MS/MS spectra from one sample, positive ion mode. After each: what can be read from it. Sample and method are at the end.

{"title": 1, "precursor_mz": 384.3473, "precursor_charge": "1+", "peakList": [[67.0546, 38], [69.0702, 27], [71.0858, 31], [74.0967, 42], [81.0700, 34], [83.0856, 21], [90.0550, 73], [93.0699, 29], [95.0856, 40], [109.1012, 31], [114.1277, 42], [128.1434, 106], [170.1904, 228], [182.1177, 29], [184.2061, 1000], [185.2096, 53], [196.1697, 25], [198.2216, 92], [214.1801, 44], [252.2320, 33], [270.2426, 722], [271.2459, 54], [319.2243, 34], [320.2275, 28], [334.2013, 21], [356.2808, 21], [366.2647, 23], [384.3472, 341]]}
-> Best ion formula, uncertain: C23H46NO3+. RT = 220 s.
Peaks: 74.0967: C4H12N+; 90.0550: C3H8NO2+; 114.1277: C7H16N+; 128.1434: C8H18N+; 170.1904: C11H24N+; 184.2061: C12H26N+; 198.2216: C13H28N+; 214.1801: C12H24NO2+; 270.2426: C16H32NO2+; 384.3472: C23H46NO3+ precursor

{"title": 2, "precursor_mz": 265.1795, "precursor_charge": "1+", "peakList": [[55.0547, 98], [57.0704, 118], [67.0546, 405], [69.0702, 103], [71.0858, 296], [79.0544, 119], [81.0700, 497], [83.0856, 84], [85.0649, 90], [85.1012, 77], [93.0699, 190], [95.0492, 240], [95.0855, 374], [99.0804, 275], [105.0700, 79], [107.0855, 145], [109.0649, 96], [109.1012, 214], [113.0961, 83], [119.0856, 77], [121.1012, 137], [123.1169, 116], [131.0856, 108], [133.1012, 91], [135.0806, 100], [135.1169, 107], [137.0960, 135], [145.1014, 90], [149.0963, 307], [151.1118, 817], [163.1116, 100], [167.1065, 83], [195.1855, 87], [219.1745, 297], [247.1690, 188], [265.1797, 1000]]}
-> Level 3: related to FA 18:3;O, with -C2H6 (-30.0470 Da). 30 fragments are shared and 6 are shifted. Formula C16H24O3, [M+H]+. Treat the relationship as a lead only. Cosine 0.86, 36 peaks. RT = 221 s.
Peaks: 55.0547: C4H7+; 57.0704: C4H9+; 67.0546: C5H7+; 69.0702: C5H9+; 71.0858: C5H11+; 79.0544: C6H7+; 81.0700: C6H9+; 83.0856: C6H11+; 85.1012: C6H13+; 93.0699: C7H9+; 95.0492: C6H7O+; 95.0855: C7H11+; 99.0804: C6H11O+; 105.0700: C8H9+; 107.0855: C8H11+; 109.1012: C8H13+; 113.0961: C7H13O+; 119.0856: C9H11+; 123.1169: C9H15+; 131.0856: C10H11+; 133.1012: C10H13+; 135.0806: C9H11O+; 135.1169: C10H15+; 137.0960: C9H13O+; 145.1014: C11H13+; 149.0963: C10H13O+; 151.1118: C10H15O+; 163.1116: C11H15O+; 247.1690: C16H23O2+ (H2O lost); 265.1797: C16H25O3+ precursor

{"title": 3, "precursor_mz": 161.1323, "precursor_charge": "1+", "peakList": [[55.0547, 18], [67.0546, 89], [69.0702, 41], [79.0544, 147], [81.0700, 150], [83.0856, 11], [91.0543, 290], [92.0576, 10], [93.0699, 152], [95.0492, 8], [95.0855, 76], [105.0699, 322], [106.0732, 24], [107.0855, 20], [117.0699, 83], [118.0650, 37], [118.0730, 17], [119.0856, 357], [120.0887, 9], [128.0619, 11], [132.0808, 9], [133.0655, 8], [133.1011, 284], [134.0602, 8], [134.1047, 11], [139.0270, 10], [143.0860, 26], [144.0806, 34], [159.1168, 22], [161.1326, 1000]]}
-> The ion is C12H17+. RT = 224 s.
Peaks: 55.0547: C4H7+; 67.0546: C5H7+ (C7H10 lost); 69.0702: C5H9+ (C7H8 lost); 79.0544: C6H7+ (C6H10 lost); 81.0700: C6H9+ (C6H8 lost); 91.0543: C7H7+ (C5H10 lost); 93.0699: C7H9+ (C5H8 lost); 95.0855: C7H11+ (C5H6 lost); 105.0699: C8H9+ (C4H8 lost); 107.0855: C8H11+ (C4H6 lost); 117.0699: C9H9+ (C3H8 lost); 119.0856: C9H11+ (C3H6 lost); 133.1011: C10H13+ (C2H4 lost); 161.1326: C12H17+ precursor

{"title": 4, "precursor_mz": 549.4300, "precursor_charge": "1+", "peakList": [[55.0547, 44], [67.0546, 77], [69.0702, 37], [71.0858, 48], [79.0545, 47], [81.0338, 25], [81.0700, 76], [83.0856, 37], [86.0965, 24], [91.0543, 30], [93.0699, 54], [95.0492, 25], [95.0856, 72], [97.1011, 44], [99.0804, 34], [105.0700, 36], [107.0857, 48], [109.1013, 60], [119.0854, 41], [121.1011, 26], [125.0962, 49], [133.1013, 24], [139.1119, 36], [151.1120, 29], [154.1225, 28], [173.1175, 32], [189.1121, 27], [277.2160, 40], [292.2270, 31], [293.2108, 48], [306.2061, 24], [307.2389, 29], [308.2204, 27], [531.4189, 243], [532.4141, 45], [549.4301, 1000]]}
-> The ion is best explained as C37H57O3+. RT = 225 s.
Peaks: 55.0547: C4H7+; 67.0546: C5H7+; 69.0702: C5H9+; 71.0858: C5H11+; 79.0545: C6H7+; 81.0338: C5H5O+; 81.0700: C6H9+; 83.0856: C6H11+; 91.0543: C7H7+; 93.0699: C7H9+; 95.0492: C6H7O+; 95.0856: C7H11+; 97.1011: C7H13+; 99.0804: C6H11O+; 105.0700: C8H9+; 107.0857: C8H11+; 109.1013: C8H13+; 119.0854: C9H11+; 125.0962: C8H13O+; 133.1013: C10H13+; 139.1119: C9H15O+; 151.1120: C10H15O+; 173.1175: C9H17O3+; 277.2160: C18H29O2+; 293.2108: C18H29O3+; 531.4189: C37H55O2+ (H2O lost); 549.4301: C37H57O3+ precursor

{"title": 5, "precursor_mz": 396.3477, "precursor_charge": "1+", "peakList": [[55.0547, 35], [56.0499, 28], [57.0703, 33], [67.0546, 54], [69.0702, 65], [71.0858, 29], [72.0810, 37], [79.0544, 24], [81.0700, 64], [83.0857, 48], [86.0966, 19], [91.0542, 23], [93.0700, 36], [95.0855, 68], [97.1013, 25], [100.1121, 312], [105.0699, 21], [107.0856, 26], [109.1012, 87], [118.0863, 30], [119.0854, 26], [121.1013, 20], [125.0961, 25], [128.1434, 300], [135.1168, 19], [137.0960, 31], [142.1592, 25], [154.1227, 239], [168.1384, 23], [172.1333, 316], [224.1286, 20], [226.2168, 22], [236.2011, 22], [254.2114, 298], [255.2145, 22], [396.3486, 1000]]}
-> The ion is C24H46NO3+. RT = 226 s.
Peaks: 55.0547: C4H7+; 56.0499: C3H6N+; 57.0703: C4H9+; 67.0546: C5H7+; 69.0702: C5H9+; 71.0858: C5H11+; 72.0810: C4H10N+; 79.0544: C6H7+; 81.0700: C6H9+; 83.0857: C6H11+; 86.0966: C5H12N+; 91.0542: C7H7+; 93.0700: C7H9+; 95.0855: C7H11+; 97.1013: C7H13+; 100.1121: C6H14N+; 105.0699: C8H9+; 107.0856: C8H11+; 109.1012: C8H13+; 118.0863: C5H12NO2+; 119.0854: C9H11+; 125.0961: C8H13O+; 128.1434: C8H18N+; 135.1168: C10H15+; 137.0960: C9H13O+; 142.1592: C9H20N+; 154.1227: C9H16NO+; 168.1384: C10H18NO+; 172.1333: C9H18NO2+; 226.2168: C14H28NO+; 236.2011: C15H26NO+; 254.2114: C15H28NO2+; 396.3486: C24H46NO3+ precursor

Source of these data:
Source given for the study: environmental samples
Acquired on: Q Exactive
Preparation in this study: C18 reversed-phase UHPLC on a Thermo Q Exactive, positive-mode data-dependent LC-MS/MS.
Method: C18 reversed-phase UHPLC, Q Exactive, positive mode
Study: EMP 500 Metabolomics
